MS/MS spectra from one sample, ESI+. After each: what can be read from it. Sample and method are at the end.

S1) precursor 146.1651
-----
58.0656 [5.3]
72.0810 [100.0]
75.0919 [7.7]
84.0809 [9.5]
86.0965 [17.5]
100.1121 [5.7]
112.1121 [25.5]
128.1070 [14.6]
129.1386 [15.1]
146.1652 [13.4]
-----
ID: C7H19N3, seen as [M+H]+; assigned to spermidine, NCCCCNCCCN. Class: Organonitrogen compounds. RT = 39 s.
Annotated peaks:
58.0656 = C3H8N+ (C4H12N2 lost)
72.0810 = C4H10N+ from *CCCCN
75.0919 = C3H11N2+ (C4H9N lost)
86.0965 = C5H12N+ (C2H8N2 lost)
100.1121 = C6H14N+ (CH6N2 lost)
129.1386 = C7H17N2+ (NH3 lost)
146.1652 = C7H20N3+ precursor
Structure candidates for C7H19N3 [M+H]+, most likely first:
0.91 spermidine, NCCCCNCCCN
0.09 something else

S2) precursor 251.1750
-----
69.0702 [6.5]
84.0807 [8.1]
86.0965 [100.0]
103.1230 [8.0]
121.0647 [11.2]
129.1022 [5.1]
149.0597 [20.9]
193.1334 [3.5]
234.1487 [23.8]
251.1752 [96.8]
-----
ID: C14H23N2O2+; most likely C14H22N2O2 as [M+H]+. No structure assigned. RT = 67 s.
Annotated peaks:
69.0702 = C5H9+
84.0807 = C5H10N+
86.0965 = C5H12N+
103.1230 = C5H15N2+
121.0647 = C8H9O+
129.1022 = C6H13N2O+
149.0597 = C9H9O2+
234.1487 = C14H20NO2+ (NH3 lost)
251.1752 = C14H23N2O2+ precursor
Structure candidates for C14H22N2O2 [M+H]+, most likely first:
0.14 NCCCCCNC(=O)CCc1ccccc1O (in silico)
0.07 NCCCCCNC(=O)CCc1ccc(O)cc1 (in silico)
0.79 something else

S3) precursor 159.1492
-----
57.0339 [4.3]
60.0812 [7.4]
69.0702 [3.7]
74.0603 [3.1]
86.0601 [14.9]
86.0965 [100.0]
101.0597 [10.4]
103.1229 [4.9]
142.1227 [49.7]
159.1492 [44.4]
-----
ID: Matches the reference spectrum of C3:0 Cadaverine. Formula C8H18N2O, ion [M+H]+, structure CCC(=O)NCCCCCN. RT = 20 s.
Annotated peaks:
57.0339 = C3H5O+
60.0812 = C3H10N+ (C5H9NO lost)
69.0702 = C5H9+ (C3H10N2O lost)
74.0603 = C3H8NO+ (C5H11N lost)
86.0601 = C4H8NO+ from *CNC(=O)CC
86.0965 = C5H12N+ from *CCCCCN
103.1229 = C5H15N2+ from *NCCCCCN
142.1227 = C8H16NO+ (NH3 lost)
159.1492 = C8H19N2O+ precursor

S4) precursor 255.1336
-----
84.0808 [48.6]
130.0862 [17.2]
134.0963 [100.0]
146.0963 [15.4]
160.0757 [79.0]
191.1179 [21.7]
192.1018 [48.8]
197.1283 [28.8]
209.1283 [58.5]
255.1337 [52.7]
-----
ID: Ion formula C12H19N2O4+; adduct and structure open. RT = 51 s.
Annotated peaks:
84.0808 = C5H10N+
130.0862 = C6H12NO2+
134.0963 = C9H12N+
146.0963 = C10H12N+
160.0757 = C10H10NO+ (C2H9NO3 lost)
191.1179 = C11H15N2O+ (CH2O2 + H2O lost)
192.1018 = C11H14NO2+ (CH5NO2 lost)
197.1283 = C10H17N2O2+ (C2H2O2 lost)
209.1283 = C11H17N2O2+ (CH2O2 lost)
255.1337 = C12H19N2O4+ precursor

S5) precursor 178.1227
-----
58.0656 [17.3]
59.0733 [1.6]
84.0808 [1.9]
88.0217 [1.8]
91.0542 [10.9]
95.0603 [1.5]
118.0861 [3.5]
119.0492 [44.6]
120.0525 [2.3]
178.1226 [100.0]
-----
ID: Ion formula C11H16NO+; adduct and structure open. Class: Benzene and substituted derivatives. RT = 43 s.
Annotated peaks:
58.0656 = C3H8N+
84.0808 = C5H10N+ (C6H6O lost)
91.0542 = C7H7+ (C4H9NO lost)
119.0492 = C8H7O+ (C3H9N lost)
178.1226 = C11H16NO+ precursor
Structure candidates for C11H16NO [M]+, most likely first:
0.34 (3-formylphenyl)methyl-trimethylazanium, C[N+](C)(C)Cc1cccc(C=O)c1
0.27 (2-formylphenyl)methyl-trimethylazanium, C[N+](C)(C)Cc1ccccc1C=O
0.16 trimethyl(phenacyl)azanium, C[N+](C)(C)CC(=O)c1ccccc1
0.04 (4-formylphenyl)methyl-trimethylazanium, C[N+](C)(C)Cc1ccc(C=O)cc1
0.19 something else

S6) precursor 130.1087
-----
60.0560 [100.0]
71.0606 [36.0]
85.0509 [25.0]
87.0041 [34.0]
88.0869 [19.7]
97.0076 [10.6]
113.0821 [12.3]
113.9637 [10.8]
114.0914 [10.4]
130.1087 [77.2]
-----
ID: C4H12N5+; most likely C4H11N5 as [M+H]+. No structure assigned. Class: Organonitrogen compounds. RT = 63 s.
Annotated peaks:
71.0606 = C3H7N2+ (CH5N3 lost)
88.0869 = C3H10N3+ (CH2N2 lost)
113.0821 = C4H9N4+ (NH3 lost)
130.1087 = C4H12N5+ precursor

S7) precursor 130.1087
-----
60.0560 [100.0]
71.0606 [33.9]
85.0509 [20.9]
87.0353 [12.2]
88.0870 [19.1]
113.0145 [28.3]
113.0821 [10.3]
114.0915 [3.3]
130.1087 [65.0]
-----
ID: Ion formula C4H12N5+; adduct and structure open. Class: Organonitrogen compounds. RT = 32 s.
Annotated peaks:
71.0606 = C3H7N2+ (CH5N3 lost)
88.0870 = C3H10N3+ (CH2N2 lost)
113.0821 = C4H9N4+ (NH3 lost)
130.1087 = C4H12N5+ precursor

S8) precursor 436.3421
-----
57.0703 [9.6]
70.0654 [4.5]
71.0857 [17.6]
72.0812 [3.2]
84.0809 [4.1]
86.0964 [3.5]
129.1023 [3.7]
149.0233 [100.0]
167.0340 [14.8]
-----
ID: C26H46NO4+; most likely C26H42O4 as [M+NH4]+. No structure assigned. Class: Benzene and substituted derivatives. RT = 67 s.
Annotated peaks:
57.0703 = C4H9+
71.0857 = C5H11+
149.0233 = C8H5O3+
167.0340 = C8H7O4+

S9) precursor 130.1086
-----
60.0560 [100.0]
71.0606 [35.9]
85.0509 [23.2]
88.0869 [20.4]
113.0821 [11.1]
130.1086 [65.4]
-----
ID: Ion formula C4H12N5+; adduct and structure open. Class: Organonitrogen compounds. RT = 16 s.
Annotated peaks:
71.0606 = C3H7N2+ (CH5N3 lost)
88.0869 = C3H10N3+ (CH2N2 lost)
113.0821 = C4H9N4+ (NH3 lost)
130.1086 = C4H12N5+ precursor

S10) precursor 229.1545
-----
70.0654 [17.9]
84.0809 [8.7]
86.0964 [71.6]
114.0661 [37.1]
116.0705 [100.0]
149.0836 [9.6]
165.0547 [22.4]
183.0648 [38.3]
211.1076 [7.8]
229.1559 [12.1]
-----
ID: C11H21N2O3+; most likely C11H20N2O3 as [M+H]+. No structure assigned. Class: Carboxylic acids and derivatives. RT = 69 s.
Annotated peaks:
70.0654 = C4H8N+
84.0809 = C5H10N+
86.0964 = C5H12N+
116.0705 = C5H10NO2+
229.1559 = C11H21N2O3+ precursor
Structure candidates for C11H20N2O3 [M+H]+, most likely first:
0.20 Leucylproline, CC(C)CC(N)C(=O)N1CCCC1C(=O)O
0.07 H-Ile-Pro-OH, CCC(C)C(N)C(=O)N1CCCC1C(=O)O
0.73 something else

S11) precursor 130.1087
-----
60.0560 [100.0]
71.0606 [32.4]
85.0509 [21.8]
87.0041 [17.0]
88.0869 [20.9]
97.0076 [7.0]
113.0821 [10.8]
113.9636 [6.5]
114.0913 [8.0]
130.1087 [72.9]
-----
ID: C4H12N5+; most likely C4H11N5 as [M+H]+. No structure assigned. Class: Organonitrogen compounds. RT = 48 s.
Annotated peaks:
71.0606 = C3H7N2+ (CH5N3 lost)
88.0869 = C3H10N3+ (CH2N2 lost)
113.0821 = C4H9N4+ (NH3 lost)
130.1087 = C4H12N5+ precursor

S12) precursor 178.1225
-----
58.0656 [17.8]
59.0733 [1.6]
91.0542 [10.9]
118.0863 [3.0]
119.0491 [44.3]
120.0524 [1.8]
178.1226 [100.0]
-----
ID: Ion formula C11H16NO+; adduct and structure open. Class: Benzene and substituted derivatives. RT = 59 s.
Annotated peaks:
58.0656 = C3H8N+
91.0542 = C7H7+ (C4H9NO lost)
119.0491 = C8H7O+ (C3H9N lost)
178.1226 = C11H16NO+ precursor
Structure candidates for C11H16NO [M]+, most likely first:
0.18 (3-formylphenyl)methyl-trimethylazanium, C[N+](C)(C)Cc1cccc(C=O)c1
0.18 (2-formylphenyl)methyl-trimethylazanium, C[N+](C)(C)Cc1ccccc1C=O
0.16 trimethyl(phenacyl)azanium, C[N+](C)(C)CC(=O)c1ccccc1
0.04 (4-formylphenyl)methyl-trimethylazanium, C[N+](C)(C)Cc1ccc(C=O)cc1
0.44 something else

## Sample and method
Organism: Homo sapiens
Acquired on: Q Exactive
Sample metadata: material: stool; method: C18 RP UHPLC positive, Q Exactive; treatment: stored dry (no buffer)
Study: Neurogerm Core buffer-stored samples.
Keywords: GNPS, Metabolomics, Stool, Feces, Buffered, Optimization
